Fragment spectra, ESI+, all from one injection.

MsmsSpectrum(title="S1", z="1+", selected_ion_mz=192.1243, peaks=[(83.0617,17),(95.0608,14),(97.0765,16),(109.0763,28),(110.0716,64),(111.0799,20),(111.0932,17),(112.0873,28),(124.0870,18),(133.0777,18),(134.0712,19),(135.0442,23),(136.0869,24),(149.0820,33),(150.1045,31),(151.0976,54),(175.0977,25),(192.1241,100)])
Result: The ion is C9H14N5+. Elutes at 7.3 min.
Peak formulas, by exact mass: 95.0608 C5H7N2+ (loss of C4H7N3); 97.0765 C5H9N2+ (loss of C4H5N3); 109.0763 C6H9N2+ (loss of C3H5N3); 110.0716 C5H8N3+ (loss of C4H6N2); 112.0873 C5H10N3+ (loss of C4H4N2); 124.0870 C6H10N3+ (loss of C3H4N2); 134.0712 C7H8N3+ (loss of C2H6N2); 136.0869 C7H10N3+ (loss of C2H4N2); 149.0820 C7H9N4+ (loss of C2H5N); 151.0976 C7H11N4+ (loss of C2H3N); 175.0977 C9H11N4+ (loss of NH3); 192.1241 precursor

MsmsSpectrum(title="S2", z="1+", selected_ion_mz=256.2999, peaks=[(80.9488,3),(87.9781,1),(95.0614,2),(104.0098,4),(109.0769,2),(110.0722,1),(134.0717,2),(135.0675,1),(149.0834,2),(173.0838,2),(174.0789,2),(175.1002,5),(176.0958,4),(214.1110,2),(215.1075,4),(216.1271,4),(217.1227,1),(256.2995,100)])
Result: Unassigned. Elutes at 7.3 min.

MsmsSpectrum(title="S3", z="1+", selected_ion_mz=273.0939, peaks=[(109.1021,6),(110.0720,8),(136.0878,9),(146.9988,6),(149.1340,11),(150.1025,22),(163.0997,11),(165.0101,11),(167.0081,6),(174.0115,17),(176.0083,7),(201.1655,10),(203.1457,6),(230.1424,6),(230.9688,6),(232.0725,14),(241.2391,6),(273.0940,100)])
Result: No confident match or formula. Elutes at 7.0 min.

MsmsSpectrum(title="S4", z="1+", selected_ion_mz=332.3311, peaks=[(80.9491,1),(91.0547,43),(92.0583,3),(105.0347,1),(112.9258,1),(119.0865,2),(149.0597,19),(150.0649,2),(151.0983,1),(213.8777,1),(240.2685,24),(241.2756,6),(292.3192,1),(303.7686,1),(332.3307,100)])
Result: The ion is C23H42N+. Elutes at 7.1 min.
Peak formulas, by exact mass: 91.0547 C7H7+; 240.2685 C16H34N+ (loss of C7H8); 332.3307 precursor

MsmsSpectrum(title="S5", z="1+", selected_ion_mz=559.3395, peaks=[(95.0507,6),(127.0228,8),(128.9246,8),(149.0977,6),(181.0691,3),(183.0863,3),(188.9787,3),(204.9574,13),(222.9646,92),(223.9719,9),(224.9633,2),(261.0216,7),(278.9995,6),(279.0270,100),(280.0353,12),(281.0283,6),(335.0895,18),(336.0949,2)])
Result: No confident match or formula. Elutes at 7.1 min.

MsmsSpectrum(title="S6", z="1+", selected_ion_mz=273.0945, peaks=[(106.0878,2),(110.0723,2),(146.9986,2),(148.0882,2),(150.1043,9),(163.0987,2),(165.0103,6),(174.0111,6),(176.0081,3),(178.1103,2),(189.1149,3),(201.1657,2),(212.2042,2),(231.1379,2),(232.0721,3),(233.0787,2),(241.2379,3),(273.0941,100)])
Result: Unassigned. Elutes at 7.4 min.

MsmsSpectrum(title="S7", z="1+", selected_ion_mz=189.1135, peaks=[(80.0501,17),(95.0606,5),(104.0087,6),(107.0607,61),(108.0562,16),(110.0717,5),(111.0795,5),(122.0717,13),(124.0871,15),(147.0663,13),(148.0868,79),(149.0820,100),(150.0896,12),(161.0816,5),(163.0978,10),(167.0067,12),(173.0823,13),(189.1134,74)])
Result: Ion formula probably C10H13N4+. Elutes at 7.3 min.
Peak formulas, by exact mass: 80.0501 C5H6N+; 95.0606 C5H7N2+ (loss of C5H6N2); 107.0607 C6H7N2+ (loss of C4H6N2); 108.0562 C5H6N3+ (loss of C5H7N); 110.0717 C5H8N3+ (loss of C5H5N); 122.0717 C6H8N3+ (loss of C4H5N); 124.0871 C6H10N3+ (loss of C4H3N); 147.0663 C7H7N4+ (loss of C3H6); 148.0868 C8H10N3+ (loss of C2H3N); 149.0820 C7H9N4+ (loss of C3H4); 150.0896 C7H10N4+•; 161.0816 C8H9N4+ (loss of C2H4); 163.0978 C8H11N4+ (loss of C2H2); 173.0823 C9H9N4+ (loss of CH4); 189.1134 precursor

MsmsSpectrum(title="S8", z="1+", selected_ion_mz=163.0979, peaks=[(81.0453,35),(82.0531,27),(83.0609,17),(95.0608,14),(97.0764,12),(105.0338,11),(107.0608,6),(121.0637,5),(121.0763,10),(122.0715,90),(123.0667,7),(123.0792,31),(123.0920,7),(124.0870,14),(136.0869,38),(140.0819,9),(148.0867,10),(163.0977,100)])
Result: The ion is C8H11N4+. Elutes at 7.4 min.
Peak formulas, by exact mass: 81.0453 C4H5N2+ (loss of C4H6N2); 83.0609 C4H7N2+ (loss of C4H4N2); 95.0608 C5H7N2+ (loss of C3H4N2); 97.0764 C5H9N2+ (loss of C3H2N2); 107.0608 C6H7N2+ (loss of C2H4N2); 121.0763 C7H9N2+ (loss of CH2N2); 122.0715 C6H8N3+ (loss of C2H3N); 123.0667 C5H7N4+ (loss of C3H4); 123.0792 C6H9N3+•; 123.0920 C7H11N2+ (loss of CN2); 124.0870 C6H10N3+ (loss of C2HN); 136.0869 C7H10N3+ (loss of HCN); 163.0977 precursor

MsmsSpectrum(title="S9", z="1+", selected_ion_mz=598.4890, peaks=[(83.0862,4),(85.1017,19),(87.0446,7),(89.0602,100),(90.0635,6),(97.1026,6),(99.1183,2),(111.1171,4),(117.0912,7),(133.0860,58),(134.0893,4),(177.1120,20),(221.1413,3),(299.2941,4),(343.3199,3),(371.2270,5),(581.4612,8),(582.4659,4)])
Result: The ion is C31H68NO9+. Elutes at 6.3 min.
Peak formulas, by exact mass: 83.0862 C6H11+; 85.1017 C6H13+; 87.0446 C4H7O2+; 111.1171 C8H15+; 117.0912 C6H13O2+; 299.2941 C19H39O2+; 371.2270 C16H35O9+; 581.4612 C31H65O9+ (loss of NH3)

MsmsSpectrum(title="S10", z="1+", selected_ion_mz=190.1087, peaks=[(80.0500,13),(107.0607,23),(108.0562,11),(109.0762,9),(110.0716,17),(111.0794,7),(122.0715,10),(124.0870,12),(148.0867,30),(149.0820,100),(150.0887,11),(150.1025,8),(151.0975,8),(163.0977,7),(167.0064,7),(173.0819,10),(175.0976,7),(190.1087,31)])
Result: The ion is C9H12N5+. Elutes at 6.9 min.
Peak formulas, by exact mass: 80.0500 C5H6N+; 107.0607 C6H7N2+ (loss of C3H5N3); 108.0562 C5H6N3+ (loss of C4H6N2); 109.0762 C6H9N2+ (loss of C3H3N3); 110.0716 C5H8N3+ (loss of C4H4N2); 122.0715 C6H8N3+ (loss of C3H4N2); 124.0870 C6H10N3+ (loss of C3H2N2); 148.0867 C8H10N3+ (loss of CH2N2); 149.0820 C7H9N4+ (loss of C2H3N); 150.1025 C8H12N3+ (loss of CN2); 151.0975 C7H11N4+ (loss of C2HN); 163.0977 C8H11N4+ (loss of HCN); 173.0819 C9H9N4+ (loss of NH3); 190.1087 precursor

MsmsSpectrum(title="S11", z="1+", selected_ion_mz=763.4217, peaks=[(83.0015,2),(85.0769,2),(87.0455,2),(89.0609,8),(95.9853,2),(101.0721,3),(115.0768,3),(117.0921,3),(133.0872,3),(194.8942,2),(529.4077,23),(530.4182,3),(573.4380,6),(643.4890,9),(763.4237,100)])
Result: Unassigned. Elutes at 6.6 min.

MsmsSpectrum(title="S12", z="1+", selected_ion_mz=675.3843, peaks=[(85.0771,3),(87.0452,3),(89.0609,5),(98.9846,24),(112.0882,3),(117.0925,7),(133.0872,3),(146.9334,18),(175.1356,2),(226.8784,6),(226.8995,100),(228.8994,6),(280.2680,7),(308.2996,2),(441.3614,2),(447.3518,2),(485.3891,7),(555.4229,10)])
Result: Unassigned. Elutes at 6.5 min.

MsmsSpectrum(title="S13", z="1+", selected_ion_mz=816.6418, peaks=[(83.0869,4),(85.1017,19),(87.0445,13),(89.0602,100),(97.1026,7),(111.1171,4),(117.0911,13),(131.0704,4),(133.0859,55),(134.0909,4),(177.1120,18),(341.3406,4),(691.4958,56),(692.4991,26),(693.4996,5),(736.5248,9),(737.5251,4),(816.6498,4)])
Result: C42H90NO13+; most likely C42H86O13 as [M+NH4]+. No structure assigned. Elutes at 6.3 min.
Possible structures for C42H86O13 [M+NH4]+ (probability): CCCCCCCCCCCCCCCCCCOCCOCCOCCOCCOCCOCCOCCOCCOCCOCCOCCOCCO, p=30%; something else, p=70%
Peak formulas, by exact mass: 85.1017 C6H13+; 87.0445 C4H7O2+; 89.0602 C4H9O2+; 111.1171 C8H15+; 117.0911 C6H13O2+; 133.0859 C6H13O3+; 177.1120 C8H17O4+; 341.3406 C22H45O2+; 816.6498 precursor

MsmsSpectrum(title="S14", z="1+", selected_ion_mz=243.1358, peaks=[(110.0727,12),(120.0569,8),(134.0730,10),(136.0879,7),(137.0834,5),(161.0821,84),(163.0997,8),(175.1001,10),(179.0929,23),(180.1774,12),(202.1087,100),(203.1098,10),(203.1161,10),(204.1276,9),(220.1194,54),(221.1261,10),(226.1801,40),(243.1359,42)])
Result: The ion is C12H15N6+. Another ion of the same compound would help confirm this. Elutes at 6.5 min.
Peak formulas, by exact mass: 136.0879 C7H10N3+; 161.0821 C8H9N4+ (loss of C4H6N2); 202.1087 C10H12N5+ (loss of C2H3N); 203.1161 C10H13N5+•; 243.1359 precursor

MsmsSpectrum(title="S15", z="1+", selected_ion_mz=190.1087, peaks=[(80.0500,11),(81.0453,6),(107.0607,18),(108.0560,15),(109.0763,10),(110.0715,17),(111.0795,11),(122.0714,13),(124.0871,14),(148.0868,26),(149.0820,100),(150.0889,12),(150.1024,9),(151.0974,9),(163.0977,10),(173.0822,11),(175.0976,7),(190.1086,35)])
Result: The ion is C9H12N5+. Elutes at 6.3 min.
Peak formulas, by exact mass: 80.0500 C5H6N+; 81.0453 C4H5N2+; 107.0607 C6H7N2+ (loss of C3H5N3); 108.0560 C5H6N3+ (loss of C4H6N2); 109.0763 C6H9N2+ (loss of C3H3N3); 110.0715 C5H8N3+ (loss of C4H4N2); 122.0714 C6H8N3+ (loss of C3H4N2); 124.0871 C6H10N3+ (loss of C3H2N2); 148.0868 C8H10N3+ (loss of CH2N2); 149.0820 C7H9N4+ (loss of C2H3N); 150.1024 C8H12N3+ (loss of CN2); 151.0974 C7H11N4+ (loss of C2HN); 163.0977 C8H11N4+ (loss of HCN); 173.0822 C9H9N4+ (loss of NH3); 190.1086 precursor

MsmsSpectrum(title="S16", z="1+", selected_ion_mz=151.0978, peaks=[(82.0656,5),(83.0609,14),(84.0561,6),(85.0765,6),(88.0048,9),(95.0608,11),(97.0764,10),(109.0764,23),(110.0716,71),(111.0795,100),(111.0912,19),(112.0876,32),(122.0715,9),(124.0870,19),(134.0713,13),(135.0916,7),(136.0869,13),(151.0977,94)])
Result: The ion is C7H11N4+. Elutes at 6.5 min.
Peak formulas, by exact mass: 82.0656 C5H8N+ (loss of C2H3N3); 83.0609 C4H7N2+ (loss of C3H4N2); 84.0561 C3H6N3+ (loss of C4H5N); 85.0765 C4H9N2+ (loss of C3H2N2); 95.0608 C5H7N2+ (loss of C2H4N2); 97.0764 C5H9N2+ (loss of C2H2N2); 109.0764 C6H9N2+ (loss of CH2N2); 110.0716 C5H8N3+ (loss of C2H3N); 111.0912 C6H11N2+ (loss of CN2); 112.0876 C5H10N3+ (loss of C2HN); 122.0715 C6H8N3+ (loss of CH3N); 124.0870 C6H10N3+ (loss of HCN); 134.0713 C7H8N3+ (loss of NH3); 151.0977 precursor

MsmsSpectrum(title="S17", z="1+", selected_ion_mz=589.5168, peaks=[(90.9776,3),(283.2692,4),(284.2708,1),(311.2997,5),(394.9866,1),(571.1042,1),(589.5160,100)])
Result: Not annotated. Elutes at 7.5 min.

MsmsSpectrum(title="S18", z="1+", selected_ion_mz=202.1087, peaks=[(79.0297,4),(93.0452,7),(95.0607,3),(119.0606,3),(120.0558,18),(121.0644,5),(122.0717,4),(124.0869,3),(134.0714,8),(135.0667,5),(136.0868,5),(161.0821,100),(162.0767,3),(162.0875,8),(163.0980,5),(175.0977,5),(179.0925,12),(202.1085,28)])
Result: The ion is C10H12N5+. Elutes at 6.3 min.
Peak formulas, by exact mass: 79.0297 C4H3N2+; 93.0452 C5H5N2+; 120.0558 C6H6N3+ (loss of C4H6N2); 122.0717 C6H8N3+ (loss of C4H4N2); 134.0714 C7H8N3+ (loss of C3H4N2); 135.0667 C6H7N4+ (loss of C4H5N); 136.0868 C7H10N3+ (loss of C3H2N2); 161.0821 C8H9N4+ (loss of C2H3N); 163.0980 C8H11N4+ (loss of C2HN); 175.0977 C9H11N4+ (loss of HCN); 202.1085 precursor

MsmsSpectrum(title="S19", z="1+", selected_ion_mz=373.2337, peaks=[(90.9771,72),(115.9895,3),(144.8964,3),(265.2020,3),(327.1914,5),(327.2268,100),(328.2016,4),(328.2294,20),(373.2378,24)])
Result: No annotation. Elutes at 7.4 min.

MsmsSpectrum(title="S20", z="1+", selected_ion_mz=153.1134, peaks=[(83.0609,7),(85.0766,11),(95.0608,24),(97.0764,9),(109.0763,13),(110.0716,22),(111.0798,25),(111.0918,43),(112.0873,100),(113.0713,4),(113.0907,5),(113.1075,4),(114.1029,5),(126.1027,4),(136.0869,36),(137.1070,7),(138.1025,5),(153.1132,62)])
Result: The ion is C7H13N4+. Elutes at 7.1 min.
Peak formulas, by exact mass: 83.0609 C4H7N2+ (loss of C3H6N2); 85.0766 C4H9N2+ (loss of C3H4N2); 95.0608 C5H7N2+ (loss of C2H6N2); 97.0764 C5H9N2+ (loss of C2H4N2); 109.0763 C6H9N2+ (loss of CH4N2); 110.0716 C5H8N3+ (loss of C2H5N); 111.0918 C6H11N2+ (loss of CH2N2); 112.0873 C5H10N3+ (loss of C2H3N); 113.1075 C6H13N2+ (loss of CN2); 114.1029 C5H12N3+ (loss of C2HN); 126.1027 C6H12N3+ (loss of HCN); 136.0869 C7H10N3+ (loss of NH3); 153.1132 precursor

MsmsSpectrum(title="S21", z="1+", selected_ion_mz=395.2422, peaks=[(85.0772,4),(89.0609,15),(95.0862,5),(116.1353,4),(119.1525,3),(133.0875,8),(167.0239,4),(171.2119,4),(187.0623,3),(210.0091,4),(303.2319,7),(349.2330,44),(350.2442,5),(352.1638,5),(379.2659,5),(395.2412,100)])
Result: Unknown. Elutes at 6.8 min.

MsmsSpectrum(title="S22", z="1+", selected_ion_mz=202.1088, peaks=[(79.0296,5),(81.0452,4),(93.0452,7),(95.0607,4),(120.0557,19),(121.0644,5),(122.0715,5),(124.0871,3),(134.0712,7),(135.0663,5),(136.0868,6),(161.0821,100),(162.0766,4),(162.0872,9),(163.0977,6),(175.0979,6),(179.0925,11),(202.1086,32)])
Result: The ion is C10H12N5+. Elutes at 7.0 min.
Peak formulas, by exact mass: 79.0296 C4H3N2+; 81.0452 C4H5N2+; 93.0452 C5H5N2+; 95.0607 C5H7N2+; 120.0557 C6H6N3+ (loss of C4H6N2); 122.0715 C6H8N3+ (loss of C4H4N2); 134.0712 C7H8N3+ (loss of C3H4N2); 135.0663 C6H7N4+ (loss of C4H5N); 136.0868 C7H10N3+ (loss of C3H2N2); 161.0821 C8H9N4+ (loss of C2H3N); 163.0977 C8H11N4+ (loss of C2HN); 175.0979 C9H11N4+ (loss of HCN); 202.1086 precursor

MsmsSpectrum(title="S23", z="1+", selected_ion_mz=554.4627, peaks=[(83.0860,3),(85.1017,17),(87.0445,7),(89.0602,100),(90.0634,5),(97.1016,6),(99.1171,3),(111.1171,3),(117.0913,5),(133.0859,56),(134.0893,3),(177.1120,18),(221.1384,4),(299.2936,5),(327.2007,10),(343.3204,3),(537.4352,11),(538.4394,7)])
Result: Level 3: related to the [M+NH4]+ ion of Polidocanol, CCCCCCCCCCCCOCCOCCOCCOCCOCCOCCOCCOCCOCCO, with -CH2O2 (-46.0055 Da). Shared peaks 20, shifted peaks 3. Likely C29H60O8, observed as [M+NH4]+. The formula is firmer than the structure. Elutes at 6.3 min.
Peak formulas, by exact mass: 83.0860 C6H11+; 85.1017 C6H13+; 87.0445 C4H7O2+; 97.1016 C7H13+; 99.1171 C7H15+; 111.1171 C8H15+; 117.0913 C6H13O2+; 327.2007 C14H31O8+; 537.4352 C29H61O8+ (loss of NH3)

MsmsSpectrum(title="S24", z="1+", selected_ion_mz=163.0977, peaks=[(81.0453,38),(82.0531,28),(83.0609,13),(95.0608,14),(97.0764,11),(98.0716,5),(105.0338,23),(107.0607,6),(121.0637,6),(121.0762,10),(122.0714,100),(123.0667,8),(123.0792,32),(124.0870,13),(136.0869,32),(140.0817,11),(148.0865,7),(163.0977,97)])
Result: The ion is C8H11N4+. Elutes at 6.3 min.
Peak formulas, by exact mass: 81.0453 C4H5N2+ (loss of C4H6N2); 83.0609 C4H7N2+ (loss of C4H4N2); 95.0608 C5H7N2+ (loss of C3H4N2); 97.0764 C5H9N2+ (loss of C3H2N2); 98.0716 C4H8N3+ (loss of C4H3N); 107.0607 C6H7N2+ (loss of C2H4N2); 121.0762 C7H9N2+ (loss of CH2N2); 122.0714 C6H8N3+ (loss of C2H3N); 123.0667 C5H7N4+ (loss of C3H4); 123.0792 C6H9N3+•; 124.0870 C6H10N3+ (loss of C2HN); 136.0869 C7H10N3+ (loss of HCN); 163.0977 precursor

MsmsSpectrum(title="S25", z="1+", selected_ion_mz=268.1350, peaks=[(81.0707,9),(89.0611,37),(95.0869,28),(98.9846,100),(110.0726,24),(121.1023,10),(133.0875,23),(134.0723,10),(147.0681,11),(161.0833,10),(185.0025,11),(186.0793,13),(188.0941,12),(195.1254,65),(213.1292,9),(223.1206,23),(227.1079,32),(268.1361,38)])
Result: No annotation. Elutes at 6.8 min.

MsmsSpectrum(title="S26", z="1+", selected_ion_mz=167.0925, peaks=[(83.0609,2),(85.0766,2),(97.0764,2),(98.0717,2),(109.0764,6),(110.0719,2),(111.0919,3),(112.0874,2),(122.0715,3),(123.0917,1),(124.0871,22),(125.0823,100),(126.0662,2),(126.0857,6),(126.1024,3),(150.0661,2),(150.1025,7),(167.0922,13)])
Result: C7H11N4O+; most likely C7H10N4O as [M+H]+. No structure assigned. Likely class: Organonitrogen compounds. Elutes at 7.2 min.
Possible structures for C7H10N4O [M+H]+ (probability): CC(=O)Nc1nc(C)nc(C)n1 (in silico), p=6%; CC(=O)Nc1nnc(C)c(C)n1 (in silico), p=5%; N-[6-(methylamino)pyrimidin-4-yl]acetamide, CNc1cc(NC(C)=O)ncn1, p=4%; something else, p=85%
Peak formulas, by exact mass: 109.0764 C6H9N2+ (loss of CH2N2O); 124.0871 C6H10N3+ (loss of HNCO); 125.0823 C5H9N4+ (loss of C2H2O); 167.0922 precursor

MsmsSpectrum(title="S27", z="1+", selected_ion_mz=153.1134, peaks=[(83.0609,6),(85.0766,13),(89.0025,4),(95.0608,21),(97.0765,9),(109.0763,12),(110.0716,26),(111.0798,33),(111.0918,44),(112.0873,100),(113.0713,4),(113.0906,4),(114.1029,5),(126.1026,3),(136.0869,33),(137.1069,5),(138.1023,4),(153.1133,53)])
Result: The ion is C7H13N4+. Elutes at 6.4 min.
Peak formulas, by exact mass: 83.0609 C4H7N2+ (loss of C3H6N2); 85.0766 C4H9N2+ (loss of C3H4N2); 95.0608 C5H7N2+ (loss of C2H6N2); 97.0765 C5H9N2+ (loss of C2H4N2); 109.0763 C6H9N2+ (loss of CH4N2); 110.0716 C5H8N3+ (loss of C2H5N); 111.0918 C6H11N2+ (loss of CH2N2); 112.0873 C5H10N3+ (loss of C2H3N); 114.1029 C5H12N3+ (loss of C2HN); 136.0869 C7H10N3+ (loss of NH3); 153.1133 precursor

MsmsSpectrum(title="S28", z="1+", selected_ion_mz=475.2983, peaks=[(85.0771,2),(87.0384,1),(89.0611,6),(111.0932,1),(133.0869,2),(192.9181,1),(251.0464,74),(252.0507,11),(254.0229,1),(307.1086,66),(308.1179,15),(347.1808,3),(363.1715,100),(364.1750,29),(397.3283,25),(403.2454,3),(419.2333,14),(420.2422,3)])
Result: C28H44O4P+; most likely C28H43O4P as [M+H]+. No structure assigned. Likely class: Organic phosphoric acids and derivatives. Elutes at 6.5 min.
Possible structures for C28H43O4P [M+H]+ (probability): bis(2,4-ditert-butylphenyl) hydrogen phosphate, CC(C)(C)c1ccc(OP(=O)(O)Oc2ccc(C(C)(C)C)cc2C(C)(C)C)c(C(C)(C)C)c1, p=30%; bis(2,6-ditert-butylphenyl) hydrogen phosphate, CC(C)(C)c1cccc(C(C)(C)C)c1OP(=O)(O)Oc1c(C(C)(C)C)cccc1C(C)(C)C, p=7%; CC(C)(C)CC(C)(C)c1ccc(OP(=O)(O)Oc2ccc(C(C)(C)CC(C)(C)C)cc2)cc1, p=4%; bis(3,5-ditert-butylphenyl) hydrogen phosphate, CC(C)(C)c1cc(OP(=O)(O)Oc2cc(C(C)(C)C)cc(C(C)(C)C)c2)cc(C(C)(C)C)c1, p=3%; something else, p=56%
Peak formulas, by exact mass: 251.0464 C12H12O4P+; 307.1086 C16H20O4P+; 308.1179 C16H21O4P+•; 363.1715 C20H28O4P+; 419.2333 C24H36O4P+ (loss of C4H8)

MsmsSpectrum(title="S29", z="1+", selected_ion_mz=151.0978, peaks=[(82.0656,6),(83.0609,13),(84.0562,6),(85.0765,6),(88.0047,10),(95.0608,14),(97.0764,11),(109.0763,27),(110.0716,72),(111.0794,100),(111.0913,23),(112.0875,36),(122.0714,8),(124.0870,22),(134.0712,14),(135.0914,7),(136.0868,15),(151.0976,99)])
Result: The ion is C7H11N4+. Elutes at 7.4 min.
Peak formulas, by exact mass: 82.0656 C5H8N+ (loss of C2H3N3); 83.0609 C4H7N2+ (loss of C3H4N2); 84.0562 C3H6N3+ (loss of C4H5N); 85.0765 C4H9N2+ (loss of C3H2N2); 95.0608 C5H7N2+ (loss of C2H4N2); 97.0764 C5H9N2+ (loss of C2H2N2); 109.0763 C6H9N2+ (loss of CH2N2); 110.0716 C5H8N3+ (loss of C2H3N); 111.0913 C6H11N2+ (loss of CN2); 112.0875 C5H10N3+ (loss of C2HN); 122.0714 C6H8N3+ (loss of CH3N); 124.0870 C6H10N3+ (loss of HCN); 134.0712 C7H8N3+ (loss of NH3); 151.0976 precursor

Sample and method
Listed for the study as a whole: Homo sapiens, environmental samples
Acquired on: Orbitrap (Q-Exactive)
Study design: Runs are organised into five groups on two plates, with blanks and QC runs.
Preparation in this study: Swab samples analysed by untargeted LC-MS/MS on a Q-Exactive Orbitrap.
Material: swab
